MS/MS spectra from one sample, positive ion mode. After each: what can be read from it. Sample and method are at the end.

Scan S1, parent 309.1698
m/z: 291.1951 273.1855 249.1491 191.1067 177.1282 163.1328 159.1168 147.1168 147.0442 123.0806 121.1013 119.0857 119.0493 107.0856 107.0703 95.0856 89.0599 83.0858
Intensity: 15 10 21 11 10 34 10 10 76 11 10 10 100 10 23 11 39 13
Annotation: Composition C17H25O5+; not identified further. It comes off at 9.5 min.
Peaks: m/z 83.0858 C6H11+; m/z 95.0856 C7H11+; m/z 107.0703 C4H11O3+; m/z 107.0856 C8H11+; m/z 119.0493 C8H7O+; m/z 119.0857 C9H11+; m/z 121.1013 C9H13+; m/z 123.0806 C8H11O+; m/z 147.0442 C9H7O2+; m/z 147.1168 C11H15+; m/z 159.1168 C12H15+; m/z 163.1328 C8H19O3+; m/z 177.1282 C12H17O+; m/z 191.1067 C12H15O2+; m/z 249.1491 C15H21O3+

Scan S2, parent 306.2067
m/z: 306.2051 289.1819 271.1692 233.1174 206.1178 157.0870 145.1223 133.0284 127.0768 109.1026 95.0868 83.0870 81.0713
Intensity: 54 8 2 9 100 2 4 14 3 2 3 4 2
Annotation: Composition C18H28NO3+; not identified further. It comes off at 9.6 min.
Peaks: m/z 133.0284 C8H5O2+; m/z 206.1178 C12H16NO2+; m/z 233.1174 C14H17O3+; m/z 306.2051 C18H28NO3+ (precursor)

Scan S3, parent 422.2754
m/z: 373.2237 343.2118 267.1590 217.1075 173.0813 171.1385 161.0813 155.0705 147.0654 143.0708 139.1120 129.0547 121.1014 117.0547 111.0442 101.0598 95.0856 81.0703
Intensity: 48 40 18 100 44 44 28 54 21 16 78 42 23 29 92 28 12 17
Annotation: C20H40NO8+; most likely C20H36O8 as [M+NH4]+. No structure assigned. It comes off at 9.6 min.
Peaks: m/z 81.0703 C6H9+; m/z 95.0856 C7H11+; m/z 101.0598 C5H9O2+; m/z 111.0442 C6H7O2+; m/z 117.0547 C5H9O3+; m/z 121.1014 C9H13+; m/z 129.0547 C6H9O3+; m/z 139.1120 C9H15O+; m/z 143.0708 C7H11O3+; m/z 147.0654 C6H11O4+; m/z 155.0705 C8H11O3+; m/z 161.0813 C7H13O4+; m/z 171.1385 C10H19O2+; m/z 173.0813 C8H13O4+; m/z 217.1075 C10H17O5+; m/z 343.2118 C18H31O6+; m/z 373.2237 C19H33O7+

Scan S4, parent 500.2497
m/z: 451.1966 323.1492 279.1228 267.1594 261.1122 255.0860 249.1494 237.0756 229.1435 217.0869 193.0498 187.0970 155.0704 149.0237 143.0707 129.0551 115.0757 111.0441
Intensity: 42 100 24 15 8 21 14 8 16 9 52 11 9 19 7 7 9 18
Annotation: C24H38NO10+; most likely C24H34O10 as [M+NH4]+. No structure assigned. It comes off at 9.6 min.
Peaks: m/z 111.0441 C6H7O2+; m/z 115.0757 C6H11O2+; m/z 129.0551 C6H9O3+; m/z 143.0707 C7H11O3+; m/z 149.0237 C8H5O3+; m/z 155.0704 C8H11O3+; m/z 187.0970 C9H15O4+; m/z 193.0498 C10H9O4+; m/z 217.0869 C13H13O3+; m/z 229.1435 C12H21O4+; m/z 237.0756 C12H13O5+; m/z 249.1494 C15H21O3+; m/z 255.0860 C12H15O6+; m/z 261.1122 C15H17O4+; m/z 267.1594 C15H23O4+; m/z 279.1228 C15H19O5+; m/z 323.1492 C17H23O6+; m/z 451.1966 C23H31O9+

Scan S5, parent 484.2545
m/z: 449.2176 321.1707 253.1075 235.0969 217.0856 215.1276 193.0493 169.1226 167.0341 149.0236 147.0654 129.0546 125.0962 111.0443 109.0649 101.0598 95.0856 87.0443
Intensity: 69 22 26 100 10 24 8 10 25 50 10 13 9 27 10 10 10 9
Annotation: C24H38NO9+; most likely C24H34O9 as [M+NH4]+. No structure assigned. It comes off at 9.6 min.
Peaks: m/z 87.0443 C4H7O2+; m/z 95.0856 C7H11+; m/z 101.0598 C5H9O2+; m/z 109.0649 C7H9O+; m/z 111.0443 C6H7O2+; m/z 125.0962 C8H13O+; m/z 129.0546 C6H9O3+; m/z 147.0654 C6H11O4+; m/z 149.0236 C8H5O3+; m/z 167.0341 C8H7O4+; m/z 169.1226 C10H17O2+; m/z 193.0493 C10H9O4+; m/z 215.1276 C11H19O4+; m/z 217.0856 C13H13O3+; m/z 235.0969 C13H15O4+; m/z 253.1075 C13H17O5+; m/z 321.1707 C18H25O5+; m/z 449.2176 C24H33O8+

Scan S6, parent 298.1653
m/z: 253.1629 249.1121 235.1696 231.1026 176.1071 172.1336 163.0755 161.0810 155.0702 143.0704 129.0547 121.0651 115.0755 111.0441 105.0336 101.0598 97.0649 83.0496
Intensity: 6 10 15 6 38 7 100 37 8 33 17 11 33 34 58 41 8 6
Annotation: Composition C15H24NO5+; not identified further. It comes off at 9.6 min.
Peaks: m/z 83.0496 C5H7O+; m/z 97.0649 C6H9O+; m/z 101.0598 C5H9O2+; m/z 105.0336 C7H5O+; m/z 111.0441 C6H7O2+; m/z 115.0755 C6H11O2+; m/z 121.0651 C8H9O+; m/z 129.0547 C6H9O3+; m/z 143.0704 C7H11O3+; m/z 155.0702 C8H11O3+; m/z 161.0810 C7H13O4+; m/z 163.0755 C10H11O2+; m/z 172.1336 C9H18NO2+; m/z 176.1071 C11H14NO+; m/z 231.1026 C14H15O3+; m/z 249.1121 C14H17O4+

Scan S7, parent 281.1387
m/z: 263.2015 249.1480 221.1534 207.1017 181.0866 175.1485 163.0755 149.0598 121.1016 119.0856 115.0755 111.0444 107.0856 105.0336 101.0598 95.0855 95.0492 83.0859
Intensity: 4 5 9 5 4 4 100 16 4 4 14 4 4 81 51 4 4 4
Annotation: C15H21O5+; most likely C15H20O5 as [M+H]+. No structure assigned. It comes off at 9.7 min.
Peaks: m/z 83.0859 C6H11+; m/z 95.0855 C7H11+; m/z 101.0598 C5H9O2+; m/z 105.0336 C7H5O+; m/z 107.0856 C8H11+; m/z 115.0755 C6H11O2+; m/z 121.1016 C9H13+; m/z 149.0598 C9H9O2+; m/z 163.0755 C10H11O2+; m/z 175.1485 C13H19+; m/z 181.0866 C10H13O3+; m/z 207.1017 C12H15O3+

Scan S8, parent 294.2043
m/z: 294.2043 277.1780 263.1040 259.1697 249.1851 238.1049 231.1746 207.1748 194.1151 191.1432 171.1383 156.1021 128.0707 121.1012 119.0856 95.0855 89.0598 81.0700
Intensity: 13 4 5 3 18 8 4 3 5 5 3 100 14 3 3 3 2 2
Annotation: C15H29NNaO3+; most likely C15H29NO3 as [M+Na]+. No structure assigned. Another ion of the same compound would help confirm this. It comes off at 9.7 min.
Peaks: m/z 128.0707 C6H10NO2+; m/z 156.1021 C8H14NO2+; m/z 191.1432 C13H19O+; m/z 194.1151 C9H17NNaO2+; m/z 277.1780 C15H26NaO3+; m/z 294.2043 C15H29NNaO3+ (precursor)

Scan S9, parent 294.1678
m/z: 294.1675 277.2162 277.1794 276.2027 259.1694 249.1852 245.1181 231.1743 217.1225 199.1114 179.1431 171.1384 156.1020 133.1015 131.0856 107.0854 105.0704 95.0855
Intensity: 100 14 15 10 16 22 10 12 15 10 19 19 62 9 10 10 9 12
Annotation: Composition C14H25NNaO4+; not identified further. Another ion of the same compound would help confirm this. It comes off at 9.8 min.
Peaks: m/z 95.0855 C7H11+; m/z 105.0704 C8H9+; m/z 107.0854 C8H11+; m/z 131.0856 C10H11+; m/z 133.1015 C10H13+; m/z 156.1020 C8H14NO2+; m/z 171.1384 C10H19O2+; m/z 179.1431 C12H19O+; m/z 199.1114 C14H15O+; m/z 217.1225 C14H17O2+; m/z 294.1675 C14H25NNaO4+ (precursor)

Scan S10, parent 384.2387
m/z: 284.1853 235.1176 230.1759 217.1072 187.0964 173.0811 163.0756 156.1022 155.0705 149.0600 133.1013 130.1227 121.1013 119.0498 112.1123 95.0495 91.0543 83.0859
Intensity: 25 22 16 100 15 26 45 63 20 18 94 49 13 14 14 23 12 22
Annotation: Composition C20H34NO6+; not identified further. It comes off at 9.8 min.
Peaks: m/z 83.0859 C6H11+; m/z 91.0543 C7H7+; m/z 95.0495 C6H7O+; m/z 119.0498 C8H7O+; m/z 121.1013 C9H13+; m/z 133.1013 C10H13+; m/z 149.0600 C9H9O2+; m/z 155.0705 C8H11O3+; m/z 156.1022 C8H14NO2+; m/z 163.0756 C10H11O2+; m/z 173.0811 C8H13O4+; m/z 187.0964 C9H15O4+; m/z 217.1072 C10H17O5+; m/z 230.1759 C12H24NO3+; m/z 235.1176 C10H19O6+; m/z 284.1853 C15H26NO4+

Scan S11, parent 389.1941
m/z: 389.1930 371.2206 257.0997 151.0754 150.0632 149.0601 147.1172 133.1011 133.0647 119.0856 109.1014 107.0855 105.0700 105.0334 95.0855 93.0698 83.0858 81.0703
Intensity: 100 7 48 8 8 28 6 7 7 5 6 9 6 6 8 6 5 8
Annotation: C20H30NaO6+; most likely C20H30O6 as [M+Na]+. No structure assigned. It comes off at 9.8 min.
Peaks: m/z 81.0703 C6H9+; m/z 83.0858 C6H11+; m/z 93.0698 C7H9+; m/z 95.0855 C7H11+; m/z 105.0334 C7H5O+; m/z 105.0700 C8H9+; m/z 107.0855 C8H11+; m/z 109.1014 C8H13+; m/z 119.0856 C9H11+; m/z 133.0647 C9H9O+; m/z 133.1011 C10H13+; m/z 147.1172 C11H15+; m/z 149.0601 C9H9O2+; m/z 151.0754 C9H11O2+; m/z 257.0997 C10H18NaO6+; m/z 389.1930 C20H30NaO6+ (precursor)

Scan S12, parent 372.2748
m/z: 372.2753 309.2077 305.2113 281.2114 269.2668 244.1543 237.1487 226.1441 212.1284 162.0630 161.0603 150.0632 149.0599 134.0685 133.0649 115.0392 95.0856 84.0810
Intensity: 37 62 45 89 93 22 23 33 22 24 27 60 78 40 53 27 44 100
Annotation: Composition C20H38NO5+; not identified further. It comes off at 9.8 min.
Peaks: m/z 95.0856 C7H11+; m/z 115.0392 C5H7O3+; m/z 133.0649 C9H9O+; m/z 149.0599 C9H9O2+; m/z 161.0603 C10H9O2+; m/z 212.1284 C11H18NO3+; m/z 226.1441 C12H20NO3+; m/z 244.1543 C12H22NO4+; m/z 281.2114 C17H29O3+; m/z 305.2113 C19H29O3+; m/z 309.2077 C18H29O4+; m/z 372.2753 C20H38NO5+ (precursor)

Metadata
Source given for the study: environmental samples
Acquired on: Q Exactive
Setting: coral reef
Material: reef water dissolved organic matter
Study: Moorea2021 Diel PearlJam Recharge
Keywords: Coral reefs, DOM
MassIVE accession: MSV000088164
